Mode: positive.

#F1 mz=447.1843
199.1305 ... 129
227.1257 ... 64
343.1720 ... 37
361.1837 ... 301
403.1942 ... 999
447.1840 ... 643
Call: Ion C18H32NaO11+, likely [M+Na]+ of C18H32O11; structure open. Elutes at 2.8 min.
Peak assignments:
  m/z 199.1305 C9H20NaO3+
  m/z 227.1257 C10H20NaO4+
  m/z 361.1837 C15H30NaO8+ (loss of C3H2O3)
  m/z 403.1942 C17H32NaO9+ (loss of CO2)
  m/z 447.1840 C18H32NaO11+ (precursor)

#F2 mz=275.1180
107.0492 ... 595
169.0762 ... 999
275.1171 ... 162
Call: Ion formula probably C18H15N2O+. Elutes at 2.8 min.
Peak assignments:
  m/z 107.0492 C7H7O+
  m/z 169.0762 C11H9N2+
  m/z 275.1171 C18H15N2O+ (precursor)
Possible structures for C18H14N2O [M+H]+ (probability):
  4-[(2-hydroxyphenyl)methylamino]naphthalene-1-carbonitrile, N#Cc1ccc(NCc2ccccc2O)c2ccccc12: 0.09
  Oc1ccc(Cn2cnc3cc4ccccc4cc32)cc1 (in silico): 0.03
  something else: 0.88

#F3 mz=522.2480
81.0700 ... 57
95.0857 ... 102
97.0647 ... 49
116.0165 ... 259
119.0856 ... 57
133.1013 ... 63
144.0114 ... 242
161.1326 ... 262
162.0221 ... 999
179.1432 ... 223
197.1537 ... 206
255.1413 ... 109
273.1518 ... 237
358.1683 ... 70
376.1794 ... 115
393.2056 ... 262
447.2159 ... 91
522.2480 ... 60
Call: Ion C22H40N3O9S+, likely [M+H]+ of C22H39N3O9S; structure open. Elutes at 2.8 min.
Peak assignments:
  m/z 81.0700 C6H9+
  m/z 95.0857 C7H11+
  m/z 97.0647 C6H9O+
  m/z 116.0165 C4H6NOS+
  m/z 119.0856 C9H11+
  m/z 133.1013 C10H13+
  m/z 144.0114 C5H6NO2S+
  m/z 161.1326 C12H17+
  m/z 162.0221 C5H8NO3S+
  m/z 179.1432 C12H19O+
  m/z 197.1537 C12H21O2+
  m/z 255.1413 C14H23O2S+
  m/z 273.1518 C14H25O3S+
  m/z 358.1683 C17H28NO5S+
  m/z 376.1794 C17H30NO6S+
  m/z 393.2056 C17H33N2O6S+
  m/z 447.2159 C20H35N2O7S+ (loss of C2H5NO2)
  m/z 522.2480 C22H40N3O9S+ (precursor)
Possible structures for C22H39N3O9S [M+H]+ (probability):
  NC(CCC(=O)NC(CSC(CCCCCCCCCO)CC(=O)O)C(=O)NCC(=O)O)C(=O)O (in silico): 0.17
  something else: 0.83

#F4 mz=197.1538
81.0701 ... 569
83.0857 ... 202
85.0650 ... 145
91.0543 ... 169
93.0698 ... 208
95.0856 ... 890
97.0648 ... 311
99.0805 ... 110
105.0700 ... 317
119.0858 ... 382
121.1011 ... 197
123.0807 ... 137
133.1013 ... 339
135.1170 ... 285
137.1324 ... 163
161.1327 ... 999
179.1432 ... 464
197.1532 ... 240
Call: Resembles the [M+H-H2O]+ spectrum of 3-hydroxylauric acid (CCCCCCCCCC(O)CC(=O)O, m/z 199.1693); the precursor differs by -H2. That gives C12H21O2+. May be an in-source fragment of F3. Elutes at 2.8 min.
Peak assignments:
  m/z 81.0701 C6H9+
  m/z 83.0857 C6H11+
  m/z 85.0650 C5H9O+
  m/z 91.0543 C7H7+
  m/z 93.0698 C7H9+
  m/z 95.0856 C7H11+
  m/z 97.0648 C6H9O+
  m/z 99.0805 C6H11O+ (loss of C6H10O)
  m/z 105.0700 C8H9+ (loss of C4H12O2)
  m/z 119.0858 C9H11+ (loss of C3H10O2)
  m/z 123.0807 C8H11O+ (loss of C4H10O)
  m/z 133.1013 C10H13+ (loss of C2H8O2)
  m/z 135.1170 C10H15+ (loss of C2H6O2)
  m/z 137.1324 C10H17+ (loss of C2H4O2)
  m/z 161.1327 C12H17+ (loss of 2 H2O)
  m/z 179.1432 C12H19O+ (loss of H2O)
  m/z 197.1532 C12H21O2+ (precursor)

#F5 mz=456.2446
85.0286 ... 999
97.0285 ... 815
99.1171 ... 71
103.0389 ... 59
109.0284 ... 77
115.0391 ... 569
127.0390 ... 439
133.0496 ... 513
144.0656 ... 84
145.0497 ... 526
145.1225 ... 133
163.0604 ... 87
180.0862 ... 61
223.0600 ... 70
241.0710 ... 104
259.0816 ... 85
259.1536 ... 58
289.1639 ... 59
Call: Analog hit: 3-Hexenylvicianoside | CCC=CCCOC1OC(COC2OCC(O)C(O)C2O)C(O)C(O)C1O | [M+NH4]+ | delta +44.0262 | +C2H4O. Formula C19H34O11, [M+NH4]+. The scaffold is a hypothesis. Elutes at 2.9 min.
Peak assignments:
  m/z 85.0286 C4H5O2+
  m/z 97.0285 C5H5O2+
  m/z 103.0389 C4H7O3+
  m/z 109.0284 C6H5O2+
  m/z 115.0391 C5H7O3+
  m/z 127.0390 C6H7O3+
  m/z 133.0496 C5H9O4+
  m/z 145.0497 C6H9O4+
  m/z 145.1225 C8H17O2+
  m/z 163.0604 C6H11O5+
  m/z 223.0600 C11H11O5+
  m/z 241.0710 C11H13O6+
  m/z 259.1536 C13H23O5+
  m/z 289.1639 C14H25O6+

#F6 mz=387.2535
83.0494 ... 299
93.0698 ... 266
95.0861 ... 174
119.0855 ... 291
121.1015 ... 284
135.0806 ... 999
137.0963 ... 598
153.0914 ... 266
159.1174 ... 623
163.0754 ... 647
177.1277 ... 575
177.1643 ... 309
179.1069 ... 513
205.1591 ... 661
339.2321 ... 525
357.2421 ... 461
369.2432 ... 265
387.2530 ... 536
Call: Composition C24H35O4+; not identified further. Elutes at 2.9 min.
Peak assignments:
  m/z 83.0494 C5H7O+
  m/z 93.0698 C7H9+
  m/z 95.0861 C7H11+
  m/z 119.0855 C9H11+
  m/z 135.0806 C9H11O+
  m/z 137.0963 C9H13O+
  m/z 153.0914 C9H13O2+
  m/z 159.1174 C12H15+
  m/z 163.0754 C10H11O2+
  m/z 177.1277 C12H17O+
  m/z 177.1643 C13H21+
  m/z 179.1069 C11H15O2+
  m/z 205.1591 C14H21O+
  m/z 339.2321 C23H31O2+ (loss of CH4O2)
  m/z 357.2421 C23H33O3+ (loss of CH2O)
  m/z 369.2432 C24H33O3+ (loss of H2O)
  m/z 387.2530 C24H35O4+ (precursor)

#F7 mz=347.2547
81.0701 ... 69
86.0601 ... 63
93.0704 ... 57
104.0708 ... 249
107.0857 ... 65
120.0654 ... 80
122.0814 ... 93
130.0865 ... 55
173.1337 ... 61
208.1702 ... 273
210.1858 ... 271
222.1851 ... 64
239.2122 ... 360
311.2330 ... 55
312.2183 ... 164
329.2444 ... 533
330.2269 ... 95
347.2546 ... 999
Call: Level 4: C17H35N2O5+. Elutes at 2.9 min.
Peak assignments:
  m/z 81.0701 C6H9+
  m/z 86.0601 C4H8NO+
  m/z 93.0704 C7H9+
  m/z 104.0708 C4H10NO2+
  m/z 107.0857 C8H11+
  m/z 120.0654 C4H10NO3+
  m/z 122.0814 C4H12NO3+
  m/z 130.0865 C6H12NO2+
  m/z 210.1858 C13H24NO+
  m/z 222.1851 C14H24NO+
  m/z 239.2122 C14H27N2O+
  m/z 311.2330 C17H31N2O3+ (loss of 2 H2O)
  m/z 312.2183 C17H30NO4+ (loss of H2O + NH3)
  m/z 329.2444 C17H33N2O4+ (loss of H2O)
  m/z 330.2269 C17H32NO5+ (loss of NH3)
  m/z 347.2546 C17H35N2O5+ (precursor)

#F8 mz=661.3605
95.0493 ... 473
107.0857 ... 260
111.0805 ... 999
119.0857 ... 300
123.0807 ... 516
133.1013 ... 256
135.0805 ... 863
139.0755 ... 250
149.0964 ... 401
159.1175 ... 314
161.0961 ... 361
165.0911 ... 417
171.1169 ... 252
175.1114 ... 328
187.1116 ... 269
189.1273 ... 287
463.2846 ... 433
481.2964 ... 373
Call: Composition C36H53O11+; not identified further. Likely class: Steroids and steroid derivatives. Elutes at 2.9 min.
Peak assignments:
  m/z 95.0493 C6H7O+
  m/z 107.0857 C8H11+
  m/z 111.0805 C7H11O+
  m/z 119.0857 C9H11+
  m/z 123.0807 C8H11O+
  m/z 133.1013 C10H13+
  m/z 135.0805 C9H11O+
  m/z 139.0755 C8H11O2+
  m/z 149.0964 C10H13O+
  m/z 159.1175 C12H15+
  m/z 161.0961 C11H13O+
  m/z 165.0911 C10H13O2+
  m/z 171.1169 C13H15+
  m/z 175.1114 C12H15O+
  m/z 187.1116 C13H15O+
  m/z 189.1273 C13H17O+
  m/z 463.2846 C30H39O4+
  m/z 481.2964 C30H41O5+

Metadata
Source: Cucumis melo
MS platform: Q Exactive
Preparation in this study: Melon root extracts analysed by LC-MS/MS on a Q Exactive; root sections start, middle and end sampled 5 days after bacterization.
Sample: material: root, start section; treatment: uninoculated control; time: 5 days
Data set: bacterized roots
